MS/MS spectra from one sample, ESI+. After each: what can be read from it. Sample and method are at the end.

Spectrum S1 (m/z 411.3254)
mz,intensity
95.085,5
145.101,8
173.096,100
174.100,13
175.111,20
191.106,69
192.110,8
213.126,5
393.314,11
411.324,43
Composition C28H43O2+; not identified further. Confidence 1.00. Elutes at 967 s.
Peak formulas, by exact mass: 95.085 C7H11+; 145.101 C11H13+; 173.096 C12H13O+; 175.111 C12H15O+; 191.106 C12H15O2+; 213.126 C15H17O+; 393.314 C28H41O+ (H2O lost); 411.324 C28H43O2+ (precursor)

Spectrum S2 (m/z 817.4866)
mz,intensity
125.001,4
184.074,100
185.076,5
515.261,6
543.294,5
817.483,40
No annotation. Elutes at 1120 s.

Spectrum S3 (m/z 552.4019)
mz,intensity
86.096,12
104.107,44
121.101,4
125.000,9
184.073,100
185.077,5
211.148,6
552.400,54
Fragments are those of a lysophosphatidylcholine. Mass fits LPC 20:0, C28H58NO7P, as [M+H]+. Elutes at 941 s.
Peak formulas, by exact mass: 86.096 C5H12N+; 104.107 C5H14NO+; 121.101 C9H13+; 125.000 C2H6O4P+; 211.148 C16H19+; 552.400 C28H59NO7P+ (precursor)

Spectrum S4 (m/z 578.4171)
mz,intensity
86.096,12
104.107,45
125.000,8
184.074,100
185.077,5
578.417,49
Lipid: LPC 22:1 (C30H60NO7P, [M+H]+). The chain is known only by its carbons and double bonds. Elutes at 946 s.
Peak formulas, by exact mass: 86.096 C5H12N+; 104.107 C5H14NO+; 125.000 C2H6O4P+; 578.417 C30H61NO7P+ (precursor)

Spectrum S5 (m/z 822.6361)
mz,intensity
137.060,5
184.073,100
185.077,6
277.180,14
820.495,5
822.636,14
[M+H]+ of PC O-40:5, C48H88NO7P (rule-based lipid annotation). Elutes at 1001 s.
Peak formulas, by exact mass: 137.060 C8H9O2+; 277.180 C17H25O3+; 822.636 C48H89NO7P+ (precursor)

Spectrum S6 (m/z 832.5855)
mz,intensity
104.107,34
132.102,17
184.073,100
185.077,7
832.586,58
Level 3: PC 40:7 | C48H82NO8P | [M+H]+. Elutes at 1187 s.
Peak formulas, by exact mass: 104.107 C5H14NO+; 132.102 C6H14NO2+; 832.586 C48H83NO8P+ (precursor)

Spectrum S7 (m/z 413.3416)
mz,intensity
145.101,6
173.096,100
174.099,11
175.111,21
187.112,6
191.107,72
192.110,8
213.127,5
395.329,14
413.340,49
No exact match. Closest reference: Ergosterol peroxide, CC(C)C(C)C=CC(C)C1CCC2C1(C)CCC1C23C=CC2(CC(O)CCC12C)OO3 ([M+H-H2O]+ 411.3258), shifted by +2.0157 (+H2). Ion formula C28H45O2+. Most simply two more hydrogens (a reduced form), position undetermined. Treat the relationship as a lead only. Elutes at 1035 s.
Peak formulas, by exact mass: 145.101 C11H13+; 173.096 C12H13O+; 175.111 C12H15O+; 187.112 C13H15O+; 191.107 C12H15O2+; 213.127 C15H17O+; 395.329 C28H43O+ (H2O lost); 413.340 C28H45O2+ (precursor)

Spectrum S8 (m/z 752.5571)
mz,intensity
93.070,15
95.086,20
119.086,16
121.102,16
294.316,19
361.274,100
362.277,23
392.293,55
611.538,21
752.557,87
Composition C43H79NO7P+; not identified further. Confidence 1.00. Elutes at 1059 s.
Peak formulas, by exact mass: 93.070 C7H9+; 95.086 C7H11+; 119.086 C9H11+; 121.102 C9H13+; 294.316 C20H40N+; 361.274 C23H37O3+; 611.538 C41H71O3+; 752.557 C43H79NO7P+ (precursor)

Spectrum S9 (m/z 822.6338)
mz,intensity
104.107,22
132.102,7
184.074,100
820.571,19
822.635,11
ether phosphatidylcholine; PC O-40:5; C48H88NO7P; [M+H]+. Elutes at 1178 s.
Peak formulas, by exact mass: 104.107 C5H14NO+; 132.102 C6H14NO2+; 822.635 C48H89NO7P+ (precursor)

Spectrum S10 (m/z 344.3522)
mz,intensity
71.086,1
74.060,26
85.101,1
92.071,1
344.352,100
Ion C21H46NO2+, likely [M+H]+ of C21H45NO2; structure open. Confidence 0.99. Elutes at 1062 s.
Candidates for C21H45NO2 [M+H]+, with the chance of each: 1-amino-3-octadecoxypropan-2-ol, CCCCCCCCCCCCCCCCCCOCC(O)CN 0.11; 2-amino-3-octadecoxypropan-1-ol, CCCCCCCCCCCCCCCCCCOCC(N)CO 0.04; none of these 0.85
Peak formulas, by exact mass: 71.086 C5H11+; 74.060 C3H8NO+; 85.101 C6H13+; 92.071 C3H10NO2+; 344.352 C21H46NO2+ (precursor)

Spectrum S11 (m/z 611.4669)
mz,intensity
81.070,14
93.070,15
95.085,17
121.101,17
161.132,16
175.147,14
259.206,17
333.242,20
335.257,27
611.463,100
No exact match. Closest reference: DG 36:6 ([M+H]+ 613.4827), shifted by -2.0157 (-H2). Formula C39H62O5, [M+H]+. The formula is firmer than the structure. Elutes at 1079 s.
Peak formulas, by exact mass: 81.070 C6H9+; 93.070 C7H9+; 95.085 C7H11+; 121.101 C9H13+; 161.132 C12H17+; 175.147 C13H19+; 259.206 C18H27O+; 333.242 C21H33O3+; 335.257 C21H35O3+; 611.463 C39H63O5+ (precursor)

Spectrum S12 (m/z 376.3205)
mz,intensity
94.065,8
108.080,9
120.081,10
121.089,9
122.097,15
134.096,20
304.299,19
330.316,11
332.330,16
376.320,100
Composition C24H42NO2+; not identified further. Confidence 0.98. Elutes at 953 s.
Peak formulas, by exact mass: 94.065 C6H8N+; 108.080 C7H10N+; 120.081 C8H10N+; 121.089 C8H11N+•; 122.097 C8H12N+; 134.096 C9H12N+; 304.299 C21H38N+ (C3H4O2 lost); 330.316 C23H40N+ (CH2O2 lost); 332.330 C23H42N+ (CO2 lost); 376.320 C24H42NO2+ (precursor)

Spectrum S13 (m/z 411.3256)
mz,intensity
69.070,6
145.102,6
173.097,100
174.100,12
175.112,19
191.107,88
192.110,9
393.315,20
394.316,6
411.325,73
Composition C28H43O2+; not identified further. Class: Steroids and steroid derivatives. Confidence 1.00. Elutes at 1013 s.
Peak formulas, by exact mass: 69.070 C5H9+; 145.102 C11H13+; 173.097 C12H13O+; 175.112 C12H15O+; 191.107 C12H15O2+; 393.315 C28H41O+ (H2O lost); 411.325 C28H43O2+ (precursor)

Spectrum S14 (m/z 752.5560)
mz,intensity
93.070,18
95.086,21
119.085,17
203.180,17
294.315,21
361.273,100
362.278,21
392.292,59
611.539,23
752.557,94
Composition C43H79NO7P+; not identified further. Class: Glycerophospholipids. Confidence 1.00. Elutes at 1133 s.
Peak formulas, by exact mass: 93.070 C7H9+; 95.086 C7H11+; 119.085 C9H11+; 203.180 C15H23+; 294.315 C20H40N+; 361.273 C23H37O3+; 392.292 C20H43NO4P+; 611.539 C41H71O3+; 752.557 C43H79NO7P+ (precursor)

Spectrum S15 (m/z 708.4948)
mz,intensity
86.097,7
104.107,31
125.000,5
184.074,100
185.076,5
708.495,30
[M+H]+ of PC O-32:6, C40H70NO7P (rule-based lipid annotation). Sum composition; the individual chains are not resolved. Elutes at 1074 s.
Peak formulas, by exact mass: 86.097 C5H12N+; 104.107 C5H14NO+; 125.000 C2H6O4P+; 708.495 C40H71NO7P+ (precursor)

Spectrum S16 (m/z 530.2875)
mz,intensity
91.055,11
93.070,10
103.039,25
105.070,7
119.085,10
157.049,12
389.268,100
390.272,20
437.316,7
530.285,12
Composition C26H45NO8P+; not identified further. Confidence 0.98. Elutes at 1180 s.
Peak formulas, by exact mass: 91.055 C7H7+; 93.070 C7H9+; 103.039 C4H7O3+; 105.070 C8H9+; 119.085 C9H11+; 157.049 C7H9O4+; 389.268 C24H37O4+; 530.285 C26H45NO8P+ (precursor)

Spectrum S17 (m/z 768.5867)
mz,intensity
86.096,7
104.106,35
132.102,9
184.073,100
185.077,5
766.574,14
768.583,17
Lipid: PC O-36:4 (C44H82NO7P, [M+H]+). Elutes at 1174 s.
Peak formulas, by exact mass: 86.096 C5H12N+; 104.106 C5H14NO+; 132.102 C6H14NO2+; 768.583 C44H83NO7P+ (precursor)

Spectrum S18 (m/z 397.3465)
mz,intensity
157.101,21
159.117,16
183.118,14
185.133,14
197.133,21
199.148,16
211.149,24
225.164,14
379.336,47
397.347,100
Composition C28H45O+; not identified further. Confidence 1.00. Elutes at 1091 s.
Peak formulas, by exact mass: 157.101 C12H13+; 159.117 C12H15+; 183.118 C14H15+; 185.133 C14H17+; 197.133 C15H17+; 199.148 C15H19+; 211.149 C16H19+; 225.164 C17H21+; 379.336 C28H43+ (H2O lost); 397.347 C28H45O+ (precursor)

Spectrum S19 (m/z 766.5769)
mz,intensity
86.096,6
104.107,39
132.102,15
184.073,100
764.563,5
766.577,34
Level 3: PC O-36:5 | C44H80NO7P | [M+H]+. Elutes at 1176 s.
Peak formulas, by exact mass: 86.096 C5H12N+; 104.107 C5H14NO+; 132.102 C6H14NO2+; 766.577 C44H81NO7P+ (precursor)

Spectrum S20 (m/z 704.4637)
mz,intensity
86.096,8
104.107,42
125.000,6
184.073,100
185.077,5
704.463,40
[M+H]+ of PC O-32:8, C40H66NO7P (rule-based lipid annotation). Elutes at 969 s.
Peak formulas, by exact mass: 86.096 C5H12N+; 104.107 C5H14NO+; 125.000 C2H6O4P+; 704.463 C40H67NO7P+ (precursor)

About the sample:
Source: Orbicella faveolata
Mass spectrometer: impact II
Preparation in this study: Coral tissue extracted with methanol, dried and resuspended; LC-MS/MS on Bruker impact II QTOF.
Setting: ECA
Health: healthy (SCTLD absent)
Material: coral tissue extract
Treatment: amoxicillin and epoxy
Time: Winter
Dataset: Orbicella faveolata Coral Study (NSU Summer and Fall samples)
